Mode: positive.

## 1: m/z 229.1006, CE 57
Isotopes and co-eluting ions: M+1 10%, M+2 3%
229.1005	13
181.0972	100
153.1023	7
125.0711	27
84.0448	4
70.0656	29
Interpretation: Composition C10H17N2O2S+; not identified further. Confidence 1.00. RT 26 s.
Peak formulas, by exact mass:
- 70.0656 C4H8N+
- 84.0448 C4H6NO+
- 125.0711 C6H9N2O+
- 153.1023 C8H13N2O+
- 181.0972 C9H13N2O2+
- 229.1005 C10H17N2O2S+ (precursor)

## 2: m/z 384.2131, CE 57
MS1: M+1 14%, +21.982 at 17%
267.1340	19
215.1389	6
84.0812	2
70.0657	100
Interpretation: C18H30N3O6+; most likely C18H29N3O6 as [M+H]+. No structure assigned. Confidence 0.97. RT 34 s.
Peak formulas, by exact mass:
- 70.0657 C4H8N+
- 215.1389 C10H19N2O3+
- 267.1340 C13H19N2O4+

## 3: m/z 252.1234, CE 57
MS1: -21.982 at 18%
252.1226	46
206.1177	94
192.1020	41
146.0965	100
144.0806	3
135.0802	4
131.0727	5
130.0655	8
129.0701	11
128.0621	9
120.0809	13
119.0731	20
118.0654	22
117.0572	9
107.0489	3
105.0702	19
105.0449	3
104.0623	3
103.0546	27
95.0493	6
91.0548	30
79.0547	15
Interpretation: C13H18NO4+; most likely C13H17NO4 as [M+H]+. No structure assigned. Class: Carboxylic acids and derivatives. Confidence 0.95. RT 36 s.
Chance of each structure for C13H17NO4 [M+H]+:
- COC(=O)C(C)NC(Cc1ccccc1)C(=O)O (in silico), p=10%
- 1-methyl hydrogen 3-phenyl-2(s),2'(s)-iminodipropionate, COC(=O)C(Cc1ccccc1)NC(C)C(=O)O, p=8%
- CC(CC(=O)O)NC(Cc1ccccc1)C(=O)O (in silico), p=4%
- not listed, p=78%
Peak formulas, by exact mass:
- 79.0547 C6H7+
- 91.0548 C7H7+
- 95.0493 C6H7O+
- 103.0546 C8H7+
- 105.0702 C8H9+
- 118.0654 C8H8N+
- 119.0731 C8H9N+•
- 120.0809 C8H10N+
- 129.0701 C10H9+
- 130.0655 C9H8N+
- 146.0965 C10H12N+
- 192.1020 C11H14NO2+
- 206.1177 C12H16NO2+
- 252.1226 C13H18NO4+ (precursor)

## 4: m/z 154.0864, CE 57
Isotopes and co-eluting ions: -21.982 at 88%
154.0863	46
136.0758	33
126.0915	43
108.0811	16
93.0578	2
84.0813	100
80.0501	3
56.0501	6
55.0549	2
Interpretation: C8H12NO2+; most likely C8H11NO2 as [M+H]+. No structure assigned. Confidence 0.73. RT 39 s.
Peak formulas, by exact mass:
- 56.0501 C3H6N+
- 84.0813 C5H10N+
- 108.0811 C7H10N+
- 126.0915 C7H12NO+
- 136.0758 C8H10NO+
- 154.0863 C8H12NO2+ (precursor)

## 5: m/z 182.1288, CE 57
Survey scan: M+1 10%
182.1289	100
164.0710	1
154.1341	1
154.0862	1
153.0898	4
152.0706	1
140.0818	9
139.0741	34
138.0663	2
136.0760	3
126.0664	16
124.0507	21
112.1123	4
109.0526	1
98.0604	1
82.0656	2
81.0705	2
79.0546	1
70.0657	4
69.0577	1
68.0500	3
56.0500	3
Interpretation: C9H16N3O+; most likely C9H15N3O as [M+H]+. No structure assigned. Confidence 0.88. RT 42 s.
Peak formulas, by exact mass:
- 56.0500 C3H6N+
- 68.0500 C4H6N+
- 70.0657 C4H8N+
- 81.0705 C6H9+
- 82.0656 C5H8N+
- 112.1123 C7H14N+
- 124.0507 C5H6N3O+
- 126.0664 C5H8N3O+
- 136.0760 C8H10NO+
- 138.0663 C6H8N3O+
- 139.0741 C6H9N3O+•
- 140.0818 C6H10N3O+
- 153.0898 C7H11N3O+•
- 182.1289 C9H16N3O+ (precursor)

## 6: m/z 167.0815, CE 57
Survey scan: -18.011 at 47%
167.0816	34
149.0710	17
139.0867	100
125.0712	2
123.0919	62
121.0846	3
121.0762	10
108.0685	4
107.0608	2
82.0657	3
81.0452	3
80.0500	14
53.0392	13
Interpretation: C8H11N2O2+; most likely C8H10N2O2 as [M+H]+. No structure assigned. Class: Diazines. Confidence 1.00. RT 42 s.
Chance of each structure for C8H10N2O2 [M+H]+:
- Cc1nc(C)c(C(=O)O)nc1C, p=37%
- 2-(2,5-dimethylpyrimidin-4-yl)acetic acid, Cc1ncc(C)c(CC(=O)O)n1, p=4%
- 2-(3,6-dimethylpyrazin-2-yl)acetic acid, Cc1cnc(C)c(CC(=O)O)n1, p=4%
- not listed, p=55%
Peak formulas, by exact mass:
- 53.0392 C4H5+
- 80.0500 C5H6N+
- 121.0762 C7H9N2+
- 123.0919 C7H11N2+
- 139.0867 C7H11N2O+
- 149.0710 C8H9N2O+
- 167.0816 C8H11N2O2+ (precursor)

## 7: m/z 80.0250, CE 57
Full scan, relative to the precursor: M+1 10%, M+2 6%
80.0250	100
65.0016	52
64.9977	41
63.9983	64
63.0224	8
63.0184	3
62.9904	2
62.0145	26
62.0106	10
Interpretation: Unknown. RT 42 s.

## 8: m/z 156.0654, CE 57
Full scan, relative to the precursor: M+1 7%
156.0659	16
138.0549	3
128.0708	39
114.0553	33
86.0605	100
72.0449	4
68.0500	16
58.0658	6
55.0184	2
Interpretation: Composition C7H10NO3+; not identified further. Confidence 1.00. RT 46 s.
Chance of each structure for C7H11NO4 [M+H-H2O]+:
- Oxaceprol, CC(=O)N1CC(O)CC1C(=O)O, p=30%
- not listed, p=70%
Peak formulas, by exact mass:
- 58.0658 C3H8N+
- 68.0500 C4H6N+
- 72.0449 C3H6NO+
- 86.0605 C4H8NO+
- 114.0553 C5H8NO2+
- 128.0708 C6H10NO2+
- 156.0659 C7H10NO3+ (precursor)

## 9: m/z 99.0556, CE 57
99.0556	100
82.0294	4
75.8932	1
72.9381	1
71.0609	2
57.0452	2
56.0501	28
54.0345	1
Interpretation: C4H7N2O+; most likely C4H6N2O as [M+H]+. No structure assigned. Confidence 0.98. RT 52 s.
Chance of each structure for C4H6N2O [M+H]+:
- 4-iminopyrrolidin-2-one, N=C1CNC(=O)C1, p=16%
- 3-methyl-1,4-dihydropyrazol-5-one, CC1=NNC(=O)C1, p=5%
- 4-methylideneimidazolidin-2-one, C=C1CNC(=O)N1, p=3%
- not listed, p=76%
Peak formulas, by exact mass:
- 56.0501 C3H6N+
- 57.0452 C2H5N2+
- 71.0609 C3H7N2+
- 82.0294 C4H4NO+
- 99.0556 C4H7N2O+ (precursor)

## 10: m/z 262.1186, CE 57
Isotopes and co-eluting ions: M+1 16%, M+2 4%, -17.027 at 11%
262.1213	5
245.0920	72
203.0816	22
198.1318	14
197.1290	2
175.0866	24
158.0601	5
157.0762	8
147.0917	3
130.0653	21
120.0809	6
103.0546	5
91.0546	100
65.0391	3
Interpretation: C13H16N3O3+; most likely C13H15N3O3 as [M+H]+. No structure assigned. Confidence 0.86. RT 58 s.
Chance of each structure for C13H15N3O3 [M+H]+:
- 2-[(2S,5S)-5-benzyl-3,6-dioxopiperazin-2-yl]acetamide, NC(=O)CC1NC(=O)C(Cc2ccccc2)NC1=O (in silico), p=21%
- not listed, p=79%
Peak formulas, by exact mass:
- 91.0546 C7H7+
- 103.0546 C8H7+
- 120.0809 C8H10N+
- 130.0653 C9H8N+
- 157.0762 C10H9N2+
- 158.0601 C10H8NO+
- 175.0866 C10H11N2O+
- 203.0816 C11H11N2O2+
- 245.0920 C13H13N2O3+
- 262.1213 C13H16N3O3+ (precursor)

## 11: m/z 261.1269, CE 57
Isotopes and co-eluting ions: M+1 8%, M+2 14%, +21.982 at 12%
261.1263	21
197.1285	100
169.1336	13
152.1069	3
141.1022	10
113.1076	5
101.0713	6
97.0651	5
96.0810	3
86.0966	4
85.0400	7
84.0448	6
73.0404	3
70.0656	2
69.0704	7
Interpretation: C11H21N2O3S+; most likely C11H20N2O3S as [M+H]+. No structure assigned. Class: Carboxylic acids and derivatives. Confidence 0.99. RT 58 s.
Peak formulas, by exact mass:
- 69.0704 C5H9+
- 84.0448 C4H6NO+
- 85.0400 C3H5N2O+
- 86.0966 C5H12N+
- 97.0651 C6H9O+
- 101.0713 C4H9N2O+
- 113.1076 C6H13N2+
- 141.1022 C7H13N2O+
- 169.1336 C9H17N2O+
- 197.1285 C10H17N2O2+
- 261.1263 C11H21N2O3S+ (precursor)

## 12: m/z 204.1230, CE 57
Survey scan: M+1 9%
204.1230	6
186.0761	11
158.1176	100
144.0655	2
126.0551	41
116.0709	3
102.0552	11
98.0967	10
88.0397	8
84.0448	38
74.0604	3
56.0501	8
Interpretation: Composition C9H18NO4+; not identified further. Class: Carboxylic acids and derivatives. Confidence 1.00. RT 60 s.
Peak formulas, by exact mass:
- 56.0501 C3H6N+
- 84.0448 C4H6NO+
- 88.0397 C3H6NO2+
- 98.0967 C6H12N+
- 102.0552 C4H8NO2+
- 126.0551 C6H8NO2+
- 158.1176 C8H16NO2+
- 204.1230 C9H18NO4+ (precursor)

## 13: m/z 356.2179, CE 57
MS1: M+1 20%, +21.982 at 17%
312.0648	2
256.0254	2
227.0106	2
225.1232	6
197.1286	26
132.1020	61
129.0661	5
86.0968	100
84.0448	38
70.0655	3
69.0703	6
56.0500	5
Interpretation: Composition C17H30N3O5+; not identified further. Confidence 1.00. RT 61 s.
Peak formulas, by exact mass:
- 56.0500 C3H6N+
- 69.0703 C5H9+
- 84.0448 C4H6NO+
- 86.0968 C5H12N+
- 129.0661 C5H9N2O2+
- 132.1020 C6H14NO2+
- 197.1286 C10H17N2O2+
- 225.1232 C11H17N2O3+

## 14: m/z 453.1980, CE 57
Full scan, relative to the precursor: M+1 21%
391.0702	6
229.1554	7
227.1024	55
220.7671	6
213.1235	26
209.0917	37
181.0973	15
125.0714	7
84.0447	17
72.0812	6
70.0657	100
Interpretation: Composition C20H29N4O8+; not identified further. Confidence 0.97. RT 66 s.
Peak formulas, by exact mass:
- 70.0657 C4H8N+
- 72.0812 C4H10N+
- 84.0447 C4H6NO+
- 125.0714 C6H9N2O+
- 181.0973 C9H13N2O2+
- 209.0917 C10H13N2O3+
- 213.1235 C10H17N2O3+
- 227.1024 C10H15N2O4+
- 229.1554 C11H21N2O3+

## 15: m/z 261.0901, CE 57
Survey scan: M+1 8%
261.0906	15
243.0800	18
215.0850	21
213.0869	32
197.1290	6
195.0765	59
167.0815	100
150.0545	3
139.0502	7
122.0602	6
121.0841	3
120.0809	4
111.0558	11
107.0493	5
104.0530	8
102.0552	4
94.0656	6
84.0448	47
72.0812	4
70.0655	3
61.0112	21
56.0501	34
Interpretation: C10H17N2O4S+; most likely C10H16N2O4S as [M+H]+. No structure assigned. Confidence 0.97. RT 68 s.
Chance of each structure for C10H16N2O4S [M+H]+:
- CSCCC1NC(=O)C(CCC(=O)O)NC1=O (in silico), p=17%
- not listed, p=83%
Peak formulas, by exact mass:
- 56.0501 C3H6N+
- 61.0112 C2H5S+
- 84.0448 C4H6NO+
- 94.0656 C6H8N+
- 104.0530 C4H10NS+
- 107.0493 C7H7O+
- 111.0558 C5H7N2O+
- 122.0602 C7H8NO+
- 139.0502 C6H7N2O2+
- 167.0815 C8H11N2O2+
- 195.0765 C9H11N2O3+
- 197.1290 C10H17N2O2+
- 213.0869 C9H13N2O4+
- 215.0850 C9H15N2O2S+
- 243.0800 C10H15N2O3S+
- 261.0906 C10H17N2O4S+ (precursor)

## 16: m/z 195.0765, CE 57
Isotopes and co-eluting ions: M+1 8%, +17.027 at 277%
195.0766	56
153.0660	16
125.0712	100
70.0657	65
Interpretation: Composition C9H11N2O3+; not identified further. Confidence 1.00. May be an in-source fragment of scan 15. RT 70 s.
Peak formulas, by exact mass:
- 70.0657 C4H8N+
- 125.0712 C6H9N2O+
- 153.0660 C7H9N2O2+
- 195.0766 C9H11N2O3+ (precursor)

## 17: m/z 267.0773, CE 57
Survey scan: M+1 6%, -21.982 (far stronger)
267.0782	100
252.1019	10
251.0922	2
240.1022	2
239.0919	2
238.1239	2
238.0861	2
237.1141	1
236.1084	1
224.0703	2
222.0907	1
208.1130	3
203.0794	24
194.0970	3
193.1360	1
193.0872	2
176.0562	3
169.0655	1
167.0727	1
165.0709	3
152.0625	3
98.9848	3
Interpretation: C10H16N2NaO3S+; most likely C10H16N2O3S as [M+Na]+. No structure assigned. Class: Carboxylic acids and derivatives. This ion alone may not settle the call. Confidence 0.92. RT 70 s.
Peak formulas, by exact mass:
- 165.0709 C8H14NaS+
- 176.0562 C7H9N2NaO2+•
- 203.0794 C9H12N2NaO2+
- 267.0782 C10H16N2NaO3S+ (precursor)

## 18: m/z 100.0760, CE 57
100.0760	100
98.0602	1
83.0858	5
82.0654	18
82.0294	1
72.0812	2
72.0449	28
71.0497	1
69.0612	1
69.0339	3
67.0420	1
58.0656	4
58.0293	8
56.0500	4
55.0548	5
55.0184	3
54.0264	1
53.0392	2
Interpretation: Composition C5H10NO+; not identified further. May be an in-source fragment. Confidence 0.99. RT 73 s.
Peak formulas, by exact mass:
- 53.0392 C4H5+
- 55.0184 C3H3O+
- 55.0548 C4H7+
- 56.0500 C3H6N+
- 58.0293 C2H4NO+
- 58.0656 C3H8N+
- 69.0339 C4H5O+
- 71.0497 C4H7O+
- 72.0449 C3H6NO+
- 72.0812 C4H10N+
- 82.0654 C5H8N+
- 100.0760 C5H10NO+ (precursor)

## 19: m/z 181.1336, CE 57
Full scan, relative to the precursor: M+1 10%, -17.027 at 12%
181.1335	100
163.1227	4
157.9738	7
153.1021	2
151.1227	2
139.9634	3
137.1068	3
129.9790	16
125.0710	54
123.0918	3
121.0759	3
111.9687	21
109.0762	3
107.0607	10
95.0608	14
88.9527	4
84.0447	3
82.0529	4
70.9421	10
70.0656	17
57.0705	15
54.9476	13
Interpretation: Composition C10H17N2O+; not identified further. Confidence 0.92. RT 80 s.
Peak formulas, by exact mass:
- 57.0705 C4H9+
- 70.0656 C4H8N+
- 84.0447 C4H6NO+
- 95.0608 C5H7N2+
- 107.0607 C6H7N2+
- 109.0762 C6H9N2+
- 121.0759 C7H9N2+
- 123.0918 C7H11N2+
- 125.0710 C6H9N2O+
- 137.1068 C8H13N2+
- 151.1227 C9H15N2+
- 153.1021 C8H13N2O+
- 163.1227 C10H15N2+
- 181.1335 C10H17N2O+ (precursor)

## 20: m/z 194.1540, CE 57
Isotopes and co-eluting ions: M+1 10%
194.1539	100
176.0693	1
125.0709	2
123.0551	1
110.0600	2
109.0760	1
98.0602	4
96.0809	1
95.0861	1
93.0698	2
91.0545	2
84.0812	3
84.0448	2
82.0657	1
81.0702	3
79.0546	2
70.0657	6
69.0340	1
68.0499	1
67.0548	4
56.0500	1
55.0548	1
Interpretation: C12H20NO+; most likely C12H19NO as [M+H]+. No structure assigned. Confidence 0.82. RT 85 s.
Chance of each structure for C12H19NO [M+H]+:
- 1-azatricyclo[7.3.1.05,13]tridecan-2-one, O=C1CCC2CCCC3CCCN1C32, p=15%
- 4-methyl-9-azatricyclo[7.3.0.03,5]dodecan-8-one, CC1C2CCC(=O)N3CCCC3CC12, p=6%
- C=CCC1CCCC(=O)N2CCCC12, p=5%
- not listed, p=74%
Peak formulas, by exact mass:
- 55.0548 C4H7+
- 56.0500 C3H6N+
- 67.0548 C5H7+
- 68.0499 C4H6N+
- 69.0340 C4H5O+
- 70.0657 C4H8N+
- 79.0546 C6H7+
- 81.0702 C6H9+
- 82.0657 C5H8N+
- 84.0448 C4H6NO+
- 84.0812 C5H10N+
- 91.0545 C7H7+
- 93.0698 C7H9+
- 95.0861 C7H11+
- 96.0809 C6H10N+
- 98.0602 C5H8NO+
- 110.0600 C6H8NO+
- 194.1539 C12H20NO+ (precursor)

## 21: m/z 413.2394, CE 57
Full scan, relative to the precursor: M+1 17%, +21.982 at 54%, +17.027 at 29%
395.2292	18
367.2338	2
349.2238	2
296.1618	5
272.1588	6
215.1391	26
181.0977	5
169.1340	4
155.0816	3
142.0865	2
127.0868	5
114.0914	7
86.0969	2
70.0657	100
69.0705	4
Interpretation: C19H33N4O6+; most likely C19H32N4O6 as [M+H]+. No structure assigned. Class: Polypeptides. Confidence 1.00. RT 86 s.
Chance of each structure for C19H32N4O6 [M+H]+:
- CCC(C)C(NC=O)C(=O)NCC(=O)N1CCCC1C(=O)NC(C(=O)O)C(C)C (in silico), p=17%
- not listed, p=83%
Peak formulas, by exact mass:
- 70.0657 C4H8N+
- 114.0914 C6H12NO+
- 127.0868 C6H11N2O+
- 181.0977 C9H13N2O2+
- 215.1391 C10H19N2O3+
- 296.1618 C14H22N3O4+
- 395.2292 C19H31N4O5+

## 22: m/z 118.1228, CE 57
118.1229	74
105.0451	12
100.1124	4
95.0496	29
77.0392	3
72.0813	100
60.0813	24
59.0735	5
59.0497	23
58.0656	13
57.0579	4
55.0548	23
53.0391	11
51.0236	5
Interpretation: Composition C6H16NO+; not identified further. Class: Organonitrogen compounds. Confidence 1.00. RT 92 s.
Chance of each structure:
- 2-methylcholine, CC(O)C[N+](C)(C)C as [M]+, p=30%
- 3-(trimethylazaniumyl)propan-1-olate, C[N+](C)(C)CCC[O-] as [M+H]+, p=3%
- not listed, p=67%
Peak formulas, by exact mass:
- 53.0391 C4H5+
- 55.0548 C4H7+
- 58.0656 C3H8N+
- 59.0497 C3H7O+
- 60.0813 C3H10N+
- 72.0813 C4H10N+
- 118.1229 C6H16NO+ (precursor)

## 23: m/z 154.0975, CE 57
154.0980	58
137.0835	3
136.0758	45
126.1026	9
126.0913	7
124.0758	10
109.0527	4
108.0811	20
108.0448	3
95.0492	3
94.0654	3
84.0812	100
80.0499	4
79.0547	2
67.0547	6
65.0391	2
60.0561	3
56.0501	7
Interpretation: Composition C7H12N3O+; not identified further. Confidence 0.95. RT 92 s.
Peak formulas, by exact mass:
- 56.0501 C3H6N+
- 67.0547 C5H7+
- 84.0812 C5H10N+
- 126.1026 C6H12N3+
- 154.0980 C7H12N3O+ (precursor)

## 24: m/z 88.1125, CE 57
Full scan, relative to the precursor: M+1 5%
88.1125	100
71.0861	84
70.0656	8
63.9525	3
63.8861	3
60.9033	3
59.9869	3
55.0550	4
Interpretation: Composition C5H14N+; not identified further. Class: Organonitrogen compounds. May be an in-source fragment. Confidence 0.93. RT 93 s.
Peak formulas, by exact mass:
- 71.0861 C5H11+
- 88.1125 C5H14N+ (precursor)

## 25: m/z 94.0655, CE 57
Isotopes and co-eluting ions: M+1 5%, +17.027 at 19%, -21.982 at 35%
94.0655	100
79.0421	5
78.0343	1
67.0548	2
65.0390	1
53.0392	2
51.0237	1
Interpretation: Composition C6H8N+; not identified further. Class: Pyridines and derivatives. Confidence 0.99. RT 94 s.
Peak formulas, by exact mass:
- 51.0237 C4H3+
- 53.0392 C4H5+
- 65.0390 C5H5+
- 67.0548 C5H7+
- 78.0343 C5H4N+
- 79.0421 C5H5N+•
- 94.0655 C6H8N+ (precursor)

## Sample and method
Instrument: Thermo Q Exactive HF hybrid Orbitrap
Run type: medium control
Material: bacterial growth medium
Medium: Brain Heart Infusion
Dose: 20 µM
Sample metadata: factor: Homoharringtonine; sample source: bacterial growth media
Title: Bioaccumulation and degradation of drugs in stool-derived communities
